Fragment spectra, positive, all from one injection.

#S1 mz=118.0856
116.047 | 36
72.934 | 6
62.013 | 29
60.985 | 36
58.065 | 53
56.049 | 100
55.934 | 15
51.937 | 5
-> The ion is C5H12NO2+. (p = 0.98). RT 3 s.

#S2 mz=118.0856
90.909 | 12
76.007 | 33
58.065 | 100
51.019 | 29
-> The ion is C5H12NO2+. (p = 0.99). RT 16 s.

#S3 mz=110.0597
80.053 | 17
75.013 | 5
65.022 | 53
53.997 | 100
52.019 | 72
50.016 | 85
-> Likely formula C6H7NO ([M+H]+, ion C6H8NO+). (p = 0.93). RT 25 s.

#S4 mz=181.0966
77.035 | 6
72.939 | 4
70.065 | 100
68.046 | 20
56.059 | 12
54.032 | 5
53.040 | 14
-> The ion is C9H13N2O2+. (p = 0.99). RT 32 s.

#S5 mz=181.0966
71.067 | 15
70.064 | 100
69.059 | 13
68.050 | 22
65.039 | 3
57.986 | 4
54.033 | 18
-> The ion is C9H13N2O2+. (p = 0.99). RT 33 s.

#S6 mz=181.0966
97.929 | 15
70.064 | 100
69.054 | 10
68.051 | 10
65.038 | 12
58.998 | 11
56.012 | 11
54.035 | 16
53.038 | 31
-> The ion is C9H13N2O2+. (p = 0.99). RT 33 s.

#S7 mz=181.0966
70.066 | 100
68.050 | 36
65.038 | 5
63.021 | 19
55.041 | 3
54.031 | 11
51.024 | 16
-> The ion is C9H13N2O2+. (p = 1.00). RT 33 s.

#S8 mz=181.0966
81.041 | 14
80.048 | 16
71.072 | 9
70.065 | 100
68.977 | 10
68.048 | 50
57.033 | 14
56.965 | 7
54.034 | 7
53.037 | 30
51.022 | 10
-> The ion is C9H13N2O2+. (p = 1.00). RT 34 s.

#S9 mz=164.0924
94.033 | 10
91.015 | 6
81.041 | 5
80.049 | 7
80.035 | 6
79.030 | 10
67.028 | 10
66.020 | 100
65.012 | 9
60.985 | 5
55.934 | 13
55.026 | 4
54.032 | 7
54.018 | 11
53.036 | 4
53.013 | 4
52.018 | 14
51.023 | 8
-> Likely formula C7H9N5 ([M+H]+, ion C7H10N5+). (p = 0.91). RT 34 s.
Possible structures for C7H9N5 [M+H]+ (probability): 0.44 6-dimethylaminopurine, CN(C)c1ncnc2nc[nH]c12; 0.03 N-ethyl-7H-purin-6-amine, CCNc1ncnc2nc[nH]c12; 0.03 N,N-dimethylpurin-4-amine, CN(C)C12N=CN=CC1=NC=N2; 0.50 other

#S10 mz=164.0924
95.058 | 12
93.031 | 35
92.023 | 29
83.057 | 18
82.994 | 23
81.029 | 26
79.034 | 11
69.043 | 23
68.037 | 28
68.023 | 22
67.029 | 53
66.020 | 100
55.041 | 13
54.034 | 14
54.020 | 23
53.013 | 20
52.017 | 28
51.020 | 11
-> Likely formula C7H9N5 ([M+H]+, ion C7H10N5+). (p = 0.98). RT 35 s.
Possible structures (probability): 0.32 6-dimethylaminopurine, CN(C)c1ncnc2nc[nH]c12 as [M+H]+; 0.09 3,9-dimethyladenine, Cn1cnc2c(N)nc[n+](C)c21 as [M]+; 0.59 other

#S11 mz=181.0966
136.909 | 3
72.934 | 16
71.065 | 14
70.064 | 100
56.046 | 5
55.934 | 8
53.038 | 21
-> The ion is C9H13N2O2+. (p = 0.99). RT 35 s.

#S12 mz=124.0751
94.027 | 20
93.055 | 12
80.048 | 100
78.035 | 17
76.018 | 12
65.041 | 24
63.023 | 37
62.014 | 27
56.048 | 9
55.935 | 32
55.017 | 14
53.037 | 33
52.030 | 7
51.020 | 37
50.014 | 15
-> Likely formula C7H9NO ([M+H]+, ion C7H10NO+). (p = 0.90). RT 35 s.

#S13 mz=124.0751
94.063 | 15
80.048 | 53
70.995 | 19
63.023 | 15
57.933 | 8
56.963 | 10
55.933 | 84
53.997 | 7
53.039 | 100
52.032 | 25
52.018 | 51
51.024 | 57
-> Likely formula C7H9NO ([M+H]+, ion C7H10NO+). (p = 0.93). RT 36 s.

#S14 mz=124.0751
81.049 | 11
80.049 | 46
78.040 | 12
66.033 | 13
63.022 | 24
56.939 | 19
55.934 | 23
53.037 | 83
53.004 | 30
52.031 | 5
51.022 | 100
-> Likely formula C7H9NO ([M+H]+, ion C7H10NO+). (p = 0.93). RT 37 s.

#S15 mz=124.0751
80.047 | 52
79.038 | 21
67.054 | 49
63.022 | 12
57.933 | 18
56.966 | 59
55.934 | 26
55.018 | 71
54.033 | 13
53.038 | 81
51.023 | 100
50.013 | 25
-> Likely formula C7H9NO ([M+H]+, ion C7H10NO+). (p = 0.92). RT 38 s.

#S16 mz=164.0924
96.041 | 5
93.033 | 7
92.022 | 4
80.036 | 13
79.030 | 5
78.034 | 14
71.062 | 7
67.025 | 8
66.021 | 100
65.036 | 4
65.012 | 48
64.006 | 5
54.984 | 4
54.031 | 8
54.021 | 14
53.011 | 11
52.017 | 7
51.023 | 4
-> The ion is C7H10N5+. (p = 0.99). RT 41 s.

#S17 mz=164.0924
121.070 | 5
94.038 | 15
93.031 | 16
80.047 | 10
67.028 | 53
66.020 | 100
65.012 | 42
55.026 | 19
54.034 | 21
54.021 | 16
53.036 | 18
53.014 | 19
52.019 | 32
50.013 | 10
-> The ion is C7H10N5+. (p = 1.00). RT 41 s.

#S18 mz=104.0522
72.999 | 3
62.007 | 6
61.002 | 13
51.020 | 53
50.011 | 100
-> No annotation. RT 61 s.

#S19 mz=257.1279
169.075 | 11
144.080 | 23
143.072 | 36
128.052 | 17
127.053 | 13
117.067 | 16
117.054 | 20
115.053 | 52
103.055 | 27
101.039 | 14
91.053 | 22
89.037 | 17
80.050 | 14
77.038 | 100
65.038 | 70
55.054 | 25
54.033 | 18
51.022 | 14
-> The ion is C15H17N2O2+. (p = 0.96). RT 62 s.

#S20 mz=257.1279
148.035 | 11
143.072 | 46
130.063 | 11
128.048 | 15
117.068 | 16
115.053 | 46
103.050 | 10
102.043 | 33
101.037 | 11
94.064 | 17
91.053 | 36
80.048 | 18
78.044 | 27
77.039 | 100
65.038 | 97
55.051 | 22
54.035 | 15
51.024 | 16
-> The ion is C15H17N2O2+. (p = 0.99). RT 62 s.

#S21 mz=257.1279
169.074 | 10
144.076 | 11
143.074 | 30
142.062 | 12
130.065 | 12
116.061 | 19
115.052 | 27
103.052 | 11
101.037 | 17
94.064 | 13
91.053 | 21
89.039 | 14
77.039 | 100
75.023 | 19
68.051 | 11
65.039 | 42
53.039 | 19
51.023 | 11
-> The ion is C15H17N2O2+. (p = 0.96). RT 64 s.

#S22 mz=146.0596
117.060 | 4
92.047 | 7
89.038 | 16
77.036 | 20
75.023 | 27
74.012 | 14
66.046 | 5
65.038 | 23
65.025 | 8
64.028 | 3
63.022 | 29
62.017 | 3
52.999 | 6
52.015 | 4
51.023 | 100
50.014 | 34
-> The ion is C9H8NO+. (p = 1.00). RT 64 s.

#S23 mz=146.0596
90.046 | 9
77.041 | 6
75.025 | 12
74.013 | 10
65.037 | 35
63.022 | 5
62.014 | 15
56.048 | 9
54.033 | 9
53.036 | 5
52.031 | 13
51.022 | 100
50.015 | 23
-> The ion is C9H8NO+. (p = 1.00). RT 64 s.

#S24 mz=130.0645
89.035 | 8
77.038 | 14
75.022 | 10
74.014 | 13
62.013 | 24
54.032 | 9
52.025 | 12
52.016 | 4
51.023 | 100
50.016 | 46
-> Quinoline, C9H7N, [M+H]+, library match (level 2). SMILES c1ccc2ncccc2c1. RT 64 s.

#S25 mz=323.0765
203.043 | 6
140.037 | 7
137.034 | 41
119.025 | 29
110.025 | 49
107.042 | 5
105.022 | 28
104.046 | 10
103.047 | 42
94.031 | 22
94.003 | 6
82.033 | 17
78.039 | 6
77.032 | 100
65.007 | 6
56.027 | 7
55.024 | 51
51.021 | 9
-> Unassigned. RT 73 s.

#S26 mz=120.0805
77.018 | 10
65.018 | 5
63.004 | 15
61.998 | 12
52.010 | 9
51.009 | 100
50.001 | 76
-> The ion is C8H10N+. (p = 0.99). RT 76 s.

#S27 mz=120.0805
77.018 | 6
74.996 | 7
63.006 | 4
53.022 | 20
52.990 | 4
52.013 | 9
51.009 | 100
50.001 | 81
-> The ion is C8H10N+. (p = 0.99). RT 77 s.

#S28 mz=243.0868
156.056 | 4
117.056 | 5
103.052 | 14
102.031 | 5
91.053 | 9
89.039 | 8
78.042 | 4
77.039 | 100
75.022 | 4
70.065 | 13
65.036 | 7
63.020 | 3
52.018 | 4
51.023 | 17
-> Putatively lumichrome (C12H10N4O2, [M+H]+): c12cc(C)c(C)cc1nc1[nH]c(=O)[nH]c(=O)c1n2. RT 78 s.

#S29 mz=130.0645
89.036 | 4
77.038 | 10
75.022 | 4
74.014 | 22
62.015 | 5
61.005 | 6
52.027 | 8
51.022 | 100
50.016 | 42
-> C9H7N, seen as [M+H]+. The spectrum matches Quinoline, c1ccc2ncccc2c1 (MSI level 2). RT 78 s.

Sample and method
Species: Antarctic bacteria
MS platform: Agilent QTOF
Study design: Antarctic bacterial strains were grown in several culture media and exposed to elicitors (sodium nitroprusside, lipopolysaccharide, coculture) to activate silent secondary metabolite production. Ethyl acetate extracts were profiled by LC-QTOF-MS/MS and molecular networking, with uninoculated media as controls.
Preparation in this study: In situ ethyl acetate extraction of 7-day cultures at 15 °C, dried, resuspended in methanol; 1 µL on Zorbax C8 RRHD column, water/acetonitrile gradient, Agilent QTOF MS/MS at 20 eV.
This injection: medium: YES
Project: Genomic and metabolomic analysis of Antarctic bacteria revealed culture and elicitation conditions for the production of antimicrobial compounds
